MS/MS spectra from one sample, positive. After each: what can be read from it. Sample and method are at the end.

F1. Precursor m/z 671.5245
669.4785:3 373.2729:6[C24H37O3+] 357.2739:7 356.2668:28 355.2632:100[C24H35O2+] 337.2534:6[C24H33O+] 319.2407:5[C24H31+] 317.2077:6 277.2153:6 263.2360:3[C18H31O+] 247.1690:5[C16H23O2+] 245.1528:6[C16H21O2+] 213.1622:4 161.1319:3
Best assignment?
Lipid *OC1CCC2(C)C(C1)CC(O)C1C2CC(O)C2(C)C(C(C)CCC(=O)O)CCC12 with * = one 18:2 acyl chain (C42H70O6, [M+H]+), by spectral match. It comes off at 6.0 min.

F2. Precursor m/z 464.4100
462.3607:11 461.3615:23 277.2119:3 263.2428:4 202.1800:15[C11H24NO2+] 185.1728:14 184.1692:100[C11H22NO+] 181.1318:6 168.1466:6 167.1423:35[C11H19O+] 163.1471:3 153.1271:6 150.1366:9 149.1321:44
Identity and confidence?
Composition C29H54NO3+; not identified further. Estimated probability 0.94. It comes off at 6.1 min.

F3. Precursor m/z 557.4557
557.4576:67[C36H61O4+ (precursor)] 331.1902:19[C20H27O4+] 278.2198:17 277.2158:100 259.2051:13[C18H27O+] 249.1089:25 179.1410:14 175.1473:12 163.1475:13 163.1105:33 161.1319:19 151.1110:47 149.1312:22 147.1160:22
Identity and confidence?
Composition C36H61O4+; not identified further. Likely class: Fatty Acyls. Estimated probability 0.99. It comes off at 6.2 min.

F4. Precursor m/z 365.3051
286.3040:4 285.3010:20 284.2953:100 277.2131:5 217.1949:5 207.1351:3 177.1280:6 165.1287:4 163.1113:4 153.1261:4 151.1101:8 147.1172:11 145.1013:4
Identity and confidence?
No confident match or formula. It comes off at 6.2 min.

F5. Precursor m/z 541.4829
506.4659:24 505.4625:53[C33H61O3+ (loss of 2 H2O)] 488.4551:14 487.4504:48[C33H59O2+ (loss of 3 H2O)] 317.2086:19 277.2151:10 266.2553:19 265.2526:100[C18H33O+] 247.2411:27[C18H31+] 223.2064:29 205.1948:22[C15H25+] 163.1478:13 153.1253:11 149.1313:27
What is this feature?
C33H65O5+; most likely C33H64O5 as [M+H]+. No structure assigned. Estimated probability 0.98. It comes off at 6.3 min.

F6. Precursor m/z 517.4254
515.3652:20 499.4143:29[C33H55O3+ (loss of H2O)] 277.2164:100 259.2049:54[C18H27O+] 241.1950:30[C18H25+] 231.2105:20[C17H27+] 175.1469:28 163.1467:24 161.1309:51 159.1146:23 153.1268:21 151.1106:34 149.1322:44 147.1165:35
Identity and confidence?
Composition C33H57O4+; not identified further. Estimated probability 0.98. It comes off at 6.3 min.

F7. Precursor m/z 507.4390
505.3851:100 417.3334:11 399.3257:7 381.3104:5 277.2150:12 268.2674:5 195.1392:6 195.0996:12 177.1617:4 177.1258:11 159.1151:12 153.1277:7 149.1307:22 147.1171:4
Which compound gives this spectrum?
Unknown. It comes off at 6.4 min.

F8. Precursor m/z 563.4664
561.4009:43 278.2214:20 277.2161:100 259.2050:18[C18H27O+] 249.2220:14 241.1976:9 231.2098:10[C17H27+] 185.1328:9[C14H17+] 165.1270:10 163.1483:12 161.1327:16 151.1118:25 149.1317:10 147.1152:10
What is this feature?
C35H63O5+; most likely C35H62O5 as [M+H]+. No structure assigned. Likely class: Fatty Acyls. Estimated probability 0.90. It comes off at 6.8 min.

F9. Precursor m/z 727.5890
725.5354:76 429.3314:9 413.3326:7 412.3285:37 411.3251:100[C28H43O2+] 338.2534:7 337.2505:18[C24H33O+] 320.2464:10 319.2445:9 245.1513:6 227.1825:7 227.1432:15[C16H19O+] 213.1644:9[C16H21+] 199.1475:7[C15H19+]
Identity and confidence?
Composition C46H79O6+; not identified further. Estimated probability 0.94. It comes off at 7.4 min.

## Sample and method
Instrument: maXis
Preparation in this study: Chemically synthesized acyl ester mixtures; LC-MS/MS on Bruker maXis HD Q-ToF, Kinetex polar C18 column, water/acetonitrile with 0.1% formic acid gradient, positive mode.
Run details: method: LC-MS/MS, maXis Q-ToF, positive mode; material: synthetic acyl ester mixture with fatty acid C18:2; run type: standard
Study: Synthetic mixtures of acyl esters
Keywords: acyl esters, lipid
Accession: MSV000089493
